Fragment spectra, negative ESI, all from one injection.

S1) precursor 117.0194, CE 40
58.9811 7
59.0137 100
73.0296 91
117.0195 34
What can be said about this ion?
C4H5O4-; most likely C4H6O4 as [M-H]-. No structure assigned. Estimated probability 0.91. RT = 655 s.
Ranked candidates: 2,5-dioxabicyclo[2.1.0]pentane, C1OC2OC12 as [M+HCOO]-: 0.14; 3-methoxyoxirane-2-carboxylic acid, COC1OC1C(=O)O as [M-H]-: 0.06; Succinic acid, O=C(O)CCC(=O)O as [M-H]-: 0.06; 3-hydroxyoxetane-3-carboxylic acid, O=C(O)C1(O)COC1 as [M-H]-: 0.04; not listed: 0.70
Assigned peaks: 117.0195: C4H5O4- (precursor); 73.0296: C3H5O2- (CO2 lost); 59.0137: C2H3O2- (C2H2O2 lost)

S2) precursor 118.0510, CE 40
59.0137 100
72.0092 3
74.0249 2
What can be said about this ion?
C4H8NO3-; most likely C4H9NO3 as [M-H]-. No structure assigned. Likely class: Carboxylic acids and derivatives. Estimated probability 0.95. RT = 659 s.
Ranked candidates for C4H9NO3 [M-H]-: threonine, CC(O)C(N)C(=O)O: 0.44; N-hydroxy-N-(2-hydroxyethyl)acetamide, CC(=O)N(O)CCO: 0.09; .gamma.-Amino-.beta.-hydroxybutyric acid, NCC(O)CC(=O)O: 0.08; N-ethoxy-N-hydroxyacetamide, CCON(O)C(C)=O: 0.08; N-hydroxy-N-(1-hydroxyethyl)acetamide, CC(=O)N(O)C(C)O: 0.05; not listed: 0.26
Assigned peaks: 59.0137: C2H3O2- (C2H5NO lost)

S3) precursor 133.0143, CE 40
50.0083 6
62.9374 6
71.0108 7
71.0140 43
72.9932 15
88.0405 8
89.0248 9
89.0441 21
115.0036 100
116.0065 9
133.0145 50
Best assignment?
The ion is C4H5O5-. Estimated probability 1.00. RT = 659 s.
Assigned peaks: 133.0145: C4H5O5- (precursor); 115.0036: C4H3O4- (H2O lost); 89.0248: C3H5O3- (CO2 lost); 72.9932: C2HO3- (C2H4O2 lost); 71.0140: C3H3O2- (CH2O3 lost)

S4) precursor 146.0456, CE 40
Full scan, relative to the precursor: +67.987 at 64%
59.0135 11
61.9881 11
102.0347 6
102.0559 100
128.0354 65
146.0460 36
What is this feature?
The ion is C5H8NO4-. Estimated probability 1.00. RT = 661 s.
Assigned peaks: 146.0460: C5H8NO4- (precursor); 128.0354: C5H6NO3- (H2O lost); 102.0559: C4H8NO2- (CO2 lost); 59.0135: C2H3O2- (C3H5NO2 lost)

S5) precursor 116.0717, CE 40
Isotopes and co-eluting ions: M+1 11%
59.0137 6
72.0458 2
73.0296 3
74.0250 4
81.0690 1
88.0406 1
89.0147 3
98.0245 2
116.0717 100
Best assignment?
The ion is C5H10NO2-. Likely class: Carboxylic acids and derivatives. Estimated probability 1.00. RT = 655 s.
Assigned peaks: 116.0717: C5H10NO2- (precursor); 88.0406: C3H6NO2- (C2H4 lost); 74.0250: C2H4NO2- (C3H6 lost); 73.0296: C3H5O2- (C2H5N lost); 72.0458: C3H6NO- (C2H4O lost); 59.0137: C2H3O2- (C3H7N lost)

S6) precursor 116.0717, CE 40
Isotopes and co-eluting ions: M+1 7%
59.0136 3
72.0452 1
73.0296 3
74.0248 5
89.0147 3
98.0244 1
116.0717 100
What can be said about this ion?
The ion is C5H10NO2-. Likely class: Carboxylic acids and derivatives. Estimated probability 1.00. RT = 667 s.
Assigned peaks: 116.0717: C5H10NO2- (precursor); 74.0248: C2H4NO2- (C3H6 lost); 73.0296: C3H5O2- (C2H5N lost); 72.0452: C3H6NO- (C2H4O lost); 59.0136: C2H3O2- (C3H7N lost)

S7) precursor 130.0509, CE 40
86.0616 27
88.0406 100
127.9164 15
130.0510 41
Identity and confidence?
The ion is C5H8NO3-. Likely class: Carboxylic acids and derivatives. Estimated probability 1.00. RT = 661 s.
Assigned peaks: 130.0510: C5H8NO3- (precursor); 88.0406: C3H6NO2- (C2H2O lost); 86.0616: C4H8NO- (CO2 lost)

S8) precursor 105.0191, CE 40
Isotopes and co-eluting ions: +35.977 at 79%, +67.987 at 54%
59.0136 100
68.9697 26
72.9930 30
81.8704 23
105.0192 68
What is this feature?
The ion is C3H5O4-. Estimated probability 1.00. RT = 657 s.
Assigned peaks: 105.0192: C3H5O4- (precursor); 72.9930: C2HO3- (CH4O lost); 59.0136: C2H3O2- (CH2O2 lost)

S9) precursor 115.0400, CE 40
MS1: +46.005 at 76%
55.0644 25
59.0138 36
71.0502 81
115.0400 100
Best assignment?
C5H7O3-; most likely C5H8O3 as [M-H]-. No structure assigned. Estimated probability 0.97. RT = 659 s.
Ranked candidates for C5H8O3 [M-H]-: 5-oxopentanoate, O=CCCCC(=O)O: 0.34; 3-Oxopentanoic acid, CCC(=O)CC(=O)O: 0.09; not listed: 0.57
Assigned peaks: 115.0400: C5H7O3- (precursor); 71.0502: C4H7O- (CO2 lost); 59.0138: C2H3O2- (C3H4O lost)

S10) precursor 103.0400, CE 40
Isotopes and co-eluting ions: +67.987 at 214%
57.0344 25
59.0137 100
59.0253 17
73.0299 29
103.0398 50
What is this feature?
The ion is C4H7O3-. Estimated probability 1.00. RT = 665 s.
Assigned peaks: 103.0398: C4H7O3- (precursor); 73.0299: C3H5O2- (CH2O lost); 59.0137: C2H3O2- (C2H4O lost); 57.0344: C3H5O- (CH2O2 lost)

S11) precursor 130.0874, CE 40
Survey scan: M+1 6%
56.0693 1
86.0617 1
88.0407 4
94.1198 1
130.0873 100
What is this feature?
The ion is C6H12NO2-. Estimated probability 0.98. RT = 663 s.
Assigned peaks: 130.0873: C6H12NO2- (precursor); 88.0407: C3H6NO2- (C3H6 lost); 86.0617: C4H8NO- (C2H4O lost)

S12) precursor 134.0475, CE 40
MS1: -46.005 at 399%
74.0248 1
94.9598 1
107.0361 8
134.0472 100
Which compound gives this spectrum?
The ion is C5H4N5-. Estimated probability 0.92. RT = 657 s.
Assigned peaks: 134.0472: C5H4N5- (precursor); 107.0361: C4H3N4- (HCN lost)

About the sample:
Organism: Homo sapiens
Mass spectrometer: Thermo Q Exactive Plus Orbitrap
Preparation in this study: CD163 magnetic bead isolation of myeloid cells, dried, reconstituted in 50% acetonitrile; HILIC XBridge Amide column, Q Exactive Plus, positive/negative polarity switching, m/z 70-850.
Material: peripheral blood myeloid cells
Clinical group: glioblastoma
Sample: chromatography: HILIC; Water''s Xbridge amide (100 x 3mm, 3.5 um); treatment: PBMC
Study: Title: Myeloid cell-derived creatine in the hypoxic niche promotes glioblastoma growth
